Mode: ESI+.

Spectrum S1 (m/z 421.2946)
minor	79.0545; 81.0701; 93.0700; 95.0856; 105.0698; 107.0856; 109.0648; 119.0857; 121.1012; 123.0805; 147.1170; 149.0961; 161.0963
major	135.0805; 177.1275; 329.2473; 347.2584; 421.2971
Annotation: Composition C25H41O5+; not identified further. RT = 706 s.
Annotated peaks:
  m/z 421.2971 precursor
  m/z 347.2584 C22H35O3+
  m/z 329.2473 C22H33O2+
  m/z 177.1275 C12H17O+
  m/z 161.0963 C11H13O+
  m/z 149.0961 C10H13O+
  m/z 147.1170 C11H15+
  m/z 135.0805 C9H11O+
  m/z 123.0805 C8H11O+
  m/z 121.1012 C9H13+
  m/z 119.0857 C9H11+
  m/z 109.0648 C7H9O+
  m/z 107.0856 C8H11+
  m/z 105.0698 C8H9+
  m/z 95.0856 C7H11+
  m/z 93.0700 C7H9+
  m/z 81.0701 C6H9+
  m/z 79.0545 C6H7+

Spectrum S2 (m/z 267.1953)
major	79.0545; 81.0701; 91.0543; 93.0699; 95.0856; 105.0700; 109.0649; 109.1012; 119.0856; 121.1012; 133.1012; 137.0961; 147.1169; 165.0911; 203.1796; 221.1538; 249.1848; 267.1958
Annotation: Composition C16H27O3+; not identified further. RT = 716 s.
Annotated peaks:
  m/z 267.1958 precursor
  m/z 249.1848 C16H25O2+
  m/z 221.1538 C14H21O2+
  m/z 203.1796 C15H23+
  m/z 165.0911 C10H13O2+
  m/z 147.1169 C11H15+
  m/z 137.0961 C9H13O+
  m/z 133.1012 C10H13+
  m/z 121.1012 C9H13+
  m/z 119.0856 C9H11+
  m/z 109.1012 C8H13+
  m/z 109.0649 C7H9O+
  m/z 105.0700 C8H9+
  m/z 95.0856 C7H11+
  m/z 93.0699 C7H9+
  m/z 91.0543 C7H7+
  m/z 81.0701 C6H9+
  m/z 79.0545 C6H7+

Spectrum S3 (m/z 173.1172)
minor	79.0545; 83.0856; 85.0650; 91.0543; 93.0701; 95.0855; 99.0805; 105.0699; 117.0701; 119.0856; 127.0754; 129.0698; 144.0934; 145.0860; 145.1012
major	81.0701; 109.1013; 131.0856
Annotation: Ion C9H17O3+, likely [M+H]+ of C9H16O3; structure open. RT = 702 s.
Annotated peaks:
  m/z 145.0860 C7H13O3+
  m/z 109.1013 C8H13+
  m/z 99.0805 C6H11O+
  m/z 81.0701 C6H9+
  m/z 79.0545 C6H7+

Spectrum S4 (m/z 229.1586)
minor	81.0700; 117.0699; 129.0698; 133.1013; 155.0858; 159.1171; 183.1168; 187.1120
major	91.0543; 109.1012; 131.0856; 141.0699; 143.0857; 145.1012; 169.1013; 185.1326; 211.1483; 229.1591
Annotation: Composition C16H21O+; not identified further. RT = 708 s.
Annotated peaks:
  m/z 229.1591 precursor
  m/z 211.1483 C16H19+
  m/z 187.1120 C13H15O+
  m/z 185.1326 C14H17+
  m/z 183.1168 C14H15+
  m/z 169.1013 C13H13+
  m/z 159.1171 C12H15+
  m/z 155.0858 C12H11+
  m/z 145.1012 C11H13+
  m/z 143.0857 C11H11+
  m/z 141.0699 C11H9+
  m/z 133.1013 C10H13+
  m/z 131.0856 C10H11+
  m/z 129.0698 C10H9+
  m/z 117.0699 C9H9+
  m/z 109.1012 C8H13+
  m/z 91.0543 C7H7+
  m/z 81.0700 C6H9+

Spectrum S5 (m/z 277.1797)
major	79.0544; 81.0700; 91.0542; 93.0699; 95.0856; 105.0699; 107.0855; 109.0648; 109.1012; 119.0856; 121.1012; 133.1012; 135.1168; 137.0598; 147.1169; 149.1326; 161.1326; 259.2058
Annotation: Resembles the [M+H]+ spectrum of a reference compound (C=C(C(=O)O)C1CCC2(C)CCCC(=C)C2C1O, m/z 251.1642); the precursor differs by +C2H2. Formula C17H24O3, [M+H]+. The formula is firmer than the structure. RT = 720 s.
Annotated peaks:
  m/z 161.1326 C12H17+
  m/z 149.1326 C11H17+
  m/z 147.1169 C11H15+
  m/z 137.0598 C8H9O2+
  m/z 135.1168 C10H15+
  m/z 133.1012 C10H13+
  m/z 121.1012 C9H13+
  m/z 119.0856 C9H11+
  m/z 109.1012 C8H13+
  m/z 109.0648 C7H9O+
  m/z 107.0855 C8H11+
  m/z 105.0699 C8H9+
  m/z 95.0856 C7H11+
  m/z 93.0699 C7H9+
  m/z 91.0542 C7H7+
  m/z 81.0700 C6H9+
  m/z 79.0544 C6H7+

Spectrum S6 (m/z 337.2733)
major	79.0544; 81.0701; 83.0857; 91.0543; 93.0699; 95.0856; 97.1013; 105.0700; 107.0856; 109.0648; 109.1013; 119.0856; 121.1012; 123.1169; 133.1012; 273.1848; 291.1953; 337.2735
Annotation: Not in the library, but it fragments like FA 20:2 offset by +27.9949 = +CO. So [M+H]+ of C21H36O3. The link is tentative. RT = 695 s.
Annotated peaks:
  m/z 337.2735 precursor
  m/z 133.1012 C10H13+
  m/z 123.1169 C9H15+
  m/z 121.1012 C9H13+
  m/z 119.0856 C9H11+
  m/z 109.1013 C8H13+
  m/z 109.0648 C7H9O+
  m/z 107.0856 C8H11+
  m/z 105.0700 C8H9+
  m/z 97.1013 C7H13+
  m/z 95.0856 C7H11+
  m/z 93.0699 C7H9+
  m/z 91.0543 C7H7+
  m/z 83.0857 C6H11+
  m/z 81.0701 C6H9+
  m/z 79.0544 C6H7+

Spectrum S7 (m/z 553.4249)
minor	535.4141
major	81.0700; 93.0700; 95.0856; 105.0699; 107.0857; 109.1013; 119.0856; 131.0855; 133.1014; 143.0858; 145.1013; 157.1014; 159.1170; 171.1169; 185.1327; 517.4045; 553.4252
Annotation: Best ion formula, uncertain: C36H57O4+. RT = 712 s.
Annotated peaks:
  m/z 553.4252 precursor
  m/z 535.4141 C36H55O3+
  m/z 517.4045 C36H53O2+
  m/z 185.1327 C14H17+
  m/z 171.1169 C13H15+
  m/z 159.1170 C12H15+
  m/z 157.1014 C12H13+
  m/z 145.1013 C11H13+
  m/z 143.0858 C11H11+
  m/z 133.1014 C10H13+
  m/z 131.0855 C10H11+
  m/z 119.0856 C9H11+
  m/z 109.1013 C8H13+
  m/z 107.0857 C8H11+
  m/z 105.0699 C8H9+
  m/z 95.0856 C7H11+
  m/z 93.0700 C7H9+
  m/z 81.0700 C6H9+

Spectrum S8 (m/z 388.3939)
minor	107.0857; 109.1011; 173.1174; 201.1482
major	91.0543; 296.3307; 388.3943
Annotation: Composition C27H50N+; not identified further. Class: Benzene and substituted derivatives. RT = 713 s.
Annotated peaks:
  m/z 388.3943 precursor
  m/z 296.3307 C20H42N+
  m/z 91.0543 C7H7+

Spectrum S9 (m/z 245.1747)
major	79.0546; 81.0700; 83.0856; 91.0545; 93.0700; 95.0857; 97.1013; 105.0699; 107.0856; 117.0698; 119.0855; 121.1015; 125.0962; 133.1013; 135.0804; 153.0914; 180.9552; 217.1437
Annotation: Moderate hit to Diethyl azelate, CCOC(=O)CCCCCCCC(=O)OCC; C13H24O4 as [M+H]+. The formula is firmer than the structure. (Fatty Acyls). RT = 719 s.
Annotated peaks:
  m/z 217.1437 C11H21O4+
  m/z 125.0962 C8H13O+
  m/z 107.0856 C8H11+
  m/z 97.1013 C7H13+
  m/z 95.0857 C7H11+
  m/z 93.0700 C7H9+
  m/z 91.0545 C7H7+
  m/z 83.0856 C6H11+
  m/z 81.0700 C6H9+

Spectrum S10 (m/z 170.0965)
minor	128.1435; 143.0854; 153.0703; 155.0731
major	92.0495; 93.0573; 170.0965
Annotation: [M+H]+ of Diphenylamine (C12H11N); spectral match. N(c1ccccc1)c1ccccc1. (Benzene and substituted derivatives). RT = 703 s.
Annotated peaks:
  m/z 170.0965 precursor
  m/z 153.0703 C12H9+
  m/z 143.0854 C11H11+
  m/z 93.0573 C6H7N+•
  m/z 92.0495 C6H6N+ (*Nc1ccccc1)

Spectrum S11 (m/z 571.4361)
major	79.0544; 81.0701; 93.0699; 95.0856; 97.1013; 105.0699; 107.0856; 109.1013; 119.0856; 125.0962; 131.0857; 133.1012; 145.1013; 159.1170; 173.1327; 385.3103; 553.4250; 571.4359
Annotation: Composition C36H59O5+; not identified further. RT = 712 s.
Annotated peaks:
  m/z 571.4359 precursor
  m/z 553.4250 C36H57O4+
  m/z 385.3103 C26H41O2+
  m/z 173.1327 C13H17+
  m/z 159.1170 C12H15+
  m/z 145.1013 C11H13+
  m/z 133.1012 C10H13+
  m/z 131.0857 C10H11+
  m/z 125.0962 C8H13O+
  m/z 119.0856 C9H11+
  m/z 109.1013 C8H13+
  m/z 107.0856 C8H11+
  m/z 105.0699 C8H9+
  m/z 97.1013 C7H13+
  m/z 95.0856 C7H11+
  m/z 93.0699 C7H9+
  m/z 81.0701 C6H9+
  m/z 79.0544 C6H7+

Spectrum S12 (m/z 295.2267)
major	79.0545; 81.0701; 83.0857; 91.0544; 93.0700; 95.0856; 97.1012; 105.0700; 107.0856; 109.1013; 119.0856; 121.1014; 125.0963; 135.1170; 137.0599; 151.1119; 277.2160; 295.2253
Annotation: Tentative: FA 18:3;O (C18H30O3, [M+H]+). Compound class: fatty acid. RT = 698 s.
Annotated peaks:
  m/z 295.2253 precursor
  m/z 277.2160 C18H29O2+
  m/z 151.1119 C10H15O+
  m/z 135.1170 C10H15+
  m/z 125.0963 C8H13O+
  m/z 121.1014 C9H13+
  m/z 119.0856 C9H11+
  m/z 109.1013 C8H13+
  m/z 107.0856 C8H11+
  m/z 105.0700 C8H9+
  m/z 97.1012 C7H13+
  m/z 95.0856 C7H11+
  m/z 93.0700 C7H9+
  m/z 91.0544 C7H7+
  m/z 83.0857 C6H11+
  m/z 81.0701 C6H9+
  m/z 79.0545 C6H7+

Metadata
Organism: Solanum lycopersicum
Instrument: Q Exactive
Preparation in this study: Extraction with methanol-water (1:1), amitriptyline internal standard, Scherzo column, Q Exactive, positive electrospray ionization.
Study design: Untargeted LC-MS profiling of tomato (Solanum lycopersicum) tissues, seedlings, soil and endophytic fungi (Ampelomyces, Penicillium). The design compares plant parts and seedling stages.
Material: Seedling
Time: 1 days post planting
Extract: methanol-water (1:1)
Method: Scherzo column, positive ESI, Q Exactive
Data set: Tomato Endophyte Positive Mode
MassIVE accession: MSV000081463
